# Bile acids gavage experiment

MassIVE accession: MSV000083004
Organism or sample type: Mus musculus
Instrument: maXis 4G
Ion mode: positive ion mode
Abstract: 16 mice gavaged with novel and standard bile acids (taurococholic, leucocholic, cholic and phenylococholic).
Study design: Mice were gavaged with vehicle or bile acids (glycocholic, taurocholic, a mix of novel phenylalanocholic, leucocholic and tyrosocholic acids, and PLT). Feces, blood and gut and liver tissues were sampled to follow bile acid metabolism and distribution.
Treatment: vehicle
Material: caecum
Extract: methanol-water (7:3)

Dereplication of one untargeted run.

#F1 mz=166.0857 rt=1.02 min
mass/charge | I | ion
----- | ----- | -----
103.055 | 100 | C8H7+ (loss of CH5NO2)
120.082 | 50 | C8H10N+ (loss of CH2O2)
91.054 | 20 | C7H7+ (loss of C2H5NO2)
77.040 | 17 | 
104.059 | 14 | 
117.062 | 6 | 
78.042 | 6 | 
121.087 | 5 | 
93.071 | 5 | C7H9+ (loss of C2H3NO2)
95.050 | 5 | 
105.055 | 4 | 
95.074 | 4 | 
118.066 | 4 | C8H8N+ (loss of CH4O2)
107.059 | 4 | 
Result: Level 3: C9H11NO2 | [M+H]+ | Phenylalanine or isomer | c1ccccc1CC(N)C(=O)O

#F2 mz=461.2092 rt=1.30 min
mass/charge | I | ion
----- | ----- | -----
242.098 | 100 | C18H12N+
243.101 | 12 | 
153.053 | 10 | C6H10NaO3+
224.087 | 8 | 
129.100 | 4 | 
262.054 | 4 | C7H13NNaO8+
148.058 | 4 | 
167.996 | 4 | 
180.055 | 4 | 
130.087 | 4 | 
127.055 | 4 | 
243.142 | 4 | 
274.187 | 4 | 
131.083 | 4 | 
Result: Ion formula C18H34N2NaO10+; adduct and structure open.

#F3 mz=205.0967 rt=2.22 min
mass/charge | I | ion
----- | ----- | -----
118.066 | 100 | C8H8N+ (loss of C3H5NO2)
115.055 | 91 | C9H7+ (loss of C2H6N2O2)
130.066 | 83 | C9H8N+ indolylmethyl (quinolinium)
143.072 | 75 | 
142.067 | 57 | C10H8N+ (loss of CH5NO2)
117.058 | 48 | 
91.057 | 33 | 
146.061 | 27 | C9H8NO+ (loss of C2H5NO)
132.082 | 25 | C9H10N+ (loss of C2H3NO2)
103.053 | 24 | 
116.060 | 23 | 
144.084 | 22 | 
105.071 | 18 | C8H9+
89.040 | 15 | C7H5+
Result: [M+H]+ of Tryptophan (C11H12N2O2); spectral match. NC(Cc1c[nH]c2ccccc12)C(=O)O Isomers are not excluded. Compound class: Organoheterocyclic compounds > Indoles and derivatives.

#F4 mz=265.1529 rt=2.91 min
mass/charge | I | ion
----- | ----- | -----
120.081 | 100 | C8H10N+
91.057 | 24 | 
103.054 | 18 | C8H7+
121.087 | 10 | C5H13O3+
110.071 | 9 | 
130.067 | 8 | 
203.048 | 8 | 
84.079 | 8 | 
177.061 | 7 | 
104.059 | 7 | 
95.063 | 7 | 
221.053 | 6 | 
100.078 | 6 | 
118.077 | 5 | 
Result: C14H21N2O3+; most likely C14H20N2O3 as [M+H]+. No structure assigned. Class: Carboxylic acids and derivatives.

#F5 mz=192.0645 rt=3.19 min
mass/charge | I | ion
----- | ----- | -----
128.049 | 100 | C9H6N+ (loss of CH2O2 + H2O)
146.061 | 73 | C9H8NO+ (loss of CH2O2)
129.050 | 20 | 
91.056 | 19 | C7H7+
118.065 | 12 | C8H8N+ (loss of C2H2O3)
132.046 | 11 | 
147.062 | 10 | 
104.049 | 8 | C7H6N+ (loss of C3H4O3)
117.056 | 7 | 
101.040 | 4 | 
Result: [M+H]+, C10H9NO3, c12ccccc1NC(=O)C2CC(=O)O, (2-oxo-2,3-dihydro-1H-indol-3-yl)acetic acid [level 2] Ambiguous: 2-oxo-1,2,3,4-tetrahydroquinoline-4-carboxylic acid (O=C1CC(C(=O)O)c2ccccc2N1) fits too.

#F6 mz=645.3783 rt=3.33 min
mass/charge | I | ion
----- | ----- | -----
272.159 | 100 | 
254.149 | 95 | 
261.144 | 53 | C11H21N2O5+
171.112 | 50 | 
367.234 | 48 | 
385.245 | 39 | 
187.143 | 35 | 
215.137 | 30 | 
339.238 | 27 | 
357.247 | 24 | C12H33N6O6+
199.181 | 21 | C11H23N2O+
268.163 | 20 | C8H22N5O5+
286.174 | 20 | C8H24N5O6+
227.174 | 20 | 
Result: C29H53N6O10+; most likely C29H52N6O10 as [M+H]+. No structure assigned.

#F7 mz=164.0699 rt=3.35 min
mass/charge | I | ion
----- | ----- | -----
94.066 | 100 | C6H8N+ (loss of C3H2O2)
104.050 | 91 | C7H6N+ (loss of C2H4O2)
91.055 | 80 | C7H7+ (loss of C2H3NO2)
117.058 | 59 | 
122.060 | 51 | C7H8NO+ (loss of C2H2O)
118.066 | 35 | C8H8N+ (loss of CH2O2)
93.058 | 32 | 
146.059 | 32 | 
77.041 | 21 | 
89.040 | 18 | 
116.049 | 18 | C8H6N+ (loss of CH4O2)
129.045 | 16 | 
128.050 | 16 | C9H6N+ (loss of 2 H2O)
90.047 | 11 | 
Result: Ion formula C9H10NO2+; adduct and structure open.

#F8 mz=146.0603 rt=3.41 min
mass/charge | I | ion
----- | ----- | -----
128.049 | 100 | C9H6N+ (loss of H2O)
129.047 | 46 | 
146.061 | 30 | precursor
101.038 | 14 | C8H5+ (loss of CH3NO)
130.042 | 14 | 
119.050 | 13 | C8H7O+ (loss of HCN)
102.036 | 11 | 
127.042 | 11 | 
120.045 | 9 | C7H6NO+ (loss of C2H2)
91.055 | 7 | C7H7+ (loss of C2HNO)
77.039 | 5 | C6H5+ (loss of C3H3NO)
100.030 | 3 | 
Result: Ion formula C9H8NO+; adduct and structure open.

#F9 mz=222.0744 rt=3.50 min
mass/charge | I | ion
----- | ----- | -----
162.056 | 100 | C9H8NO2+ (loss of C2H4O2)
116.050 | 62 | C8H6N+
144.044 | 51 | C9H6NO+ (loss of C2H6O3)
134.060 | 43 | C8H8NO+ (loss of C3H4O3)
163.061 | 15 | 
89.040 | 15 | C7H5+
148.039 | 13 | C8H6NO2+ (loss of C3H6O2)
135.061 | 10 | 
106.067 | 6 | 
117.052 | 4 | 
120.045 | 3 | 
133.058 | 3 | 
91.054 | 3 | 
Result: C11H12NO4+; most likely C11H11NO4 as [M+H]+. No structure assigned. Class: Indoles and derivatives.
Candidates for C11H11NO4 [M+H]+, with the chance of each: 3,5-dihydroxy-3-(2-oxopropyl)-1H-indol-2-one, CC(=O)CC1(O)C(=O)Nc2ccc(O)cc21 0.22 | Methyl 5-hydroxyoxindole-3-acetate, COC(=O)CC1C(=O)Nc2ccc(O)cc21 0.16 | (7-hydroxy-2-oxo-3,4-dihydro-1H-quinolin-3-yl) acetate, CC(=O)OC1Cc2ccc(O)cc2NC1=O 0.03 | other 0.59

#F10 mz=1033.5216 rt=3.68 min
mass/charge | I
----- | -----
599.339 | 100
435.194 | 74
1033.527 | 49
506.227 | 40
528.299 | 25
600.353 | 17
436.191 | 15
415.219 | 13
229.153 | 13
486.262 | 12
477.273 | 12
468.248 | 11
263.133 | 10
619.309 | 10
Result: Unknown.

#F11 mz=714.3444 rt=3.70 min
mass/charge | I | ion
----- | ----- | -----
215.138 | 100 | 
187.143 | 71 | 
136.075 | 57 | C8H10NO+
120.081 | 50 | C8H10N+
280.128 | 44 | 
500.213 | 41 | 
205.094 | 38 | C6H13N4O4+
714.349 | 31 | precursor
435.222 | 29 | 
378.201 | 28 | 
221.090 | 27 | 
368.159 | 27 | 
337.147 | 24 | 
177.104 | 19 | C10H13N2O+
Result: C34H48N7O10+; most likely C34H47N7O10 as [M+H]+. No structure assigned.

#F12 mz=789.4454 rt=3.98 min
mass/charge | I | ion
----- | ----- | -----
472.276 | 100 | 
473.280 | 35 | 
597.346 | 33 | 
298.173 | 32 | C9H24N5O6+
619.340 | 32 | 
615.351 | 27 | 
397.245 | 24 | 
280.162 | 24 | C9H22N5O5+
714.416 | 21 | C36H56N7O8+ (loss of C2H5NO2)
171.114 | 20 | C8H15N2O2+
484.253 | 19 | 
789.446 | 17 | precursor
332.162 | 17 | 
620.342 | 16 | 
Result: C38H61N8O10+; most likely C38H60N8O10 as [M+H]+. No structure assigned. Class: Polypeptides.

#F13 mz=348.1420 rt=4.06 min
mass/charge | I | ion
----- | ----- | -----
267.100 | 100 | C17H15O3+ (loss of CH7NO3)
249.089 | 59 | 
221.094 | 57 | 
225.091 | 55 | C15H13O2+
295.095 | 48 | 
277.083 | 26 | 
207.081 | 24 | C15H11O+
253.086 | 22 | C16H13O3+ (loss of C2H9NO3)
210.068 | 20 | 
268.101 | 19 | 
107.050 | 18 | C7H7O+
211.075 | 15 | C14H11O2+
250.097 | 14 | 
222.099 | 13 | 
Result: C18H22NO6+; most likely C18H18O6 as [M+NH4]+. No structure assigned.

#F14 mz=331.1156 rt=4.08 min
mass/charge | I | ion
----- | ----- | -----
225.090 | 100 | C15H13O2+
249.090 | 74 | C17H13O2+ (loss of CH6O4)
210.065 | 54 | 
207.079 | 53 | 
221.095 | 52 | C16H13O+
267.100 | 52 | C17H15O3+ (loss of CH2O2 + H2O)
179.086 | 38 | C14H11+
197.096 | 35 | C14H13O+
173.060 | 26 | C11H9O2+
131.085 | 20 | C10H11+
226.092 | 20 | 
178.079 | 20 | 
131.049 | 19 | C9H7O+
211.073 | 19 | 
Result: C18H19O6+; most likely C18H18O6 as [M+H]+. No structure assigned.

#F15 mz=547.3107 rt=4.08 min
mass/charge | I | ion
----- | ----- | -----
178.086 | 100 | C10H12NO2+
291.169 | 35 | 
178.122 | 31 | 
179.088 | 11 | 
229.153 | 11 | 
319.160 | 8 | C12H23N4O6+
292.169 | 8 | C20H22NO+
291.203 | 7 | C12H27N4O4+
86.098 | 6 | 
179.123 | 6 | 
120.079 | 5 | 
116.073 | 5 | 
160.111 | 4 | C11H14N+
129.102 | 4 | 
Result: C28H43N4O7+; most likely C28H42N4O7 as [M+H]+. No structure assigned.

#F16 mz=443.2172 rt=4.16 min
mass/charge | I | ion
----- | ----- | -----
177.055 | 100 | C10H9O3+
145.030 | 20 | C9H5O2+
267.168 | 11 | 
250.144 | 10 | C14H20NO3+
146.032 | 9 | 
117.033 | 9 | C8H5O+
149.058 | 8 | 
178.055 | 7 | 
268.174 | 6 | 
180.102 | 5 | C10H14NO2+
137.059 | 5 | C8H9O2+
136.073 | 4 | 
130.046 | 4 | 
120.080 | 3 | 
Result: Ion formula C24H31N2O6+; adduct and structure open. Class: Cinnamic acids and derivatives.

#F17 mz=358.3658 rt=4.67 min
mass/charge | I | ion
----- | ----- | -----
358.366 | 100 | precursor
202.216 | 30 | C12H28NO+
184.206 | 13 | C12H26N+
200.200 | 4 | C12H26NO+
203.218 | 3 | 
185.208 | 2 | 
Result: Ion formula C22H48NO2+; adduct and structure open.
Candidates for C22H48NO2 [M]+, with the chance of each: C[N+](C)(CCCCCCCCCCO)CCCCCCCCCCO (in silico) 0.12 | CCCCCCCCC(O)C[N+](C)(C)CC(O)CCCCCCCC (in silico) 0.04 | other 0.84

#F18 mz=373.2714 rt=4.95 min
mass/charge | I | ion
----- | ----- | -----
159.117 | 100 | C12H15+
133.103 | 70 | 
199.147 | 50 | C15H19+
355.262 | 50 | C24H35O2+ (loss of H2O)
145.101 | 48 | C11H13+
185.130 | 48 | 
161.133 | 46 | C12H17+
147.119 | 42 | 
131.085 | 39 | C10H11+
105.070 | 37 | C8H9+
254.199 | 35 | 
119.086 | 34 | C9H11+
171.118 | 34 | C13H15+
143.086 | 26 | C11H11+
Result: Ion formula C24H37O3+; adduct and structure open. Class: Steroids and steroid derivatives.

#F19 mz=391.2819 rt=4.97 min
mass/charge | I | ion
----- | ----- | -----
159.117 | 100 | C12H15+
355.260 | 70 | 
135.117 | 59 | C10H15+
173.132 | 52 | C13H17+
147.117 | 52 | C11H15+
145.101 | 48 | C11H13+
133.101 | 47 | C10H13+
161.133 | 44 | C12H17+
185.131 | 33 | 
199.147 | 33 | C15H19+
213.162 | 31 | 
149.132 | 30 | C11H17+
131.085 | 27 | C10H11+
254.202 | 26 | 
Result: Ion formula C24H39O4+; adduct and structure open. Class: Steroids and steroid derivatives.

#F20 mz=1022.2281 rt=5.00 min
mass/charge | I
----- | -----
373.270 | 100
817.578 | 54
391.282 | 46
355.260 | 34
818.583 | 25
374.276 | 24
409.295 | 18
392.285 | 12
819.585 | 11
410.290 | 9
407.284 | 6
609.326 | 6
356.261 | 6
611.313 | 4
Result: Unassigned.
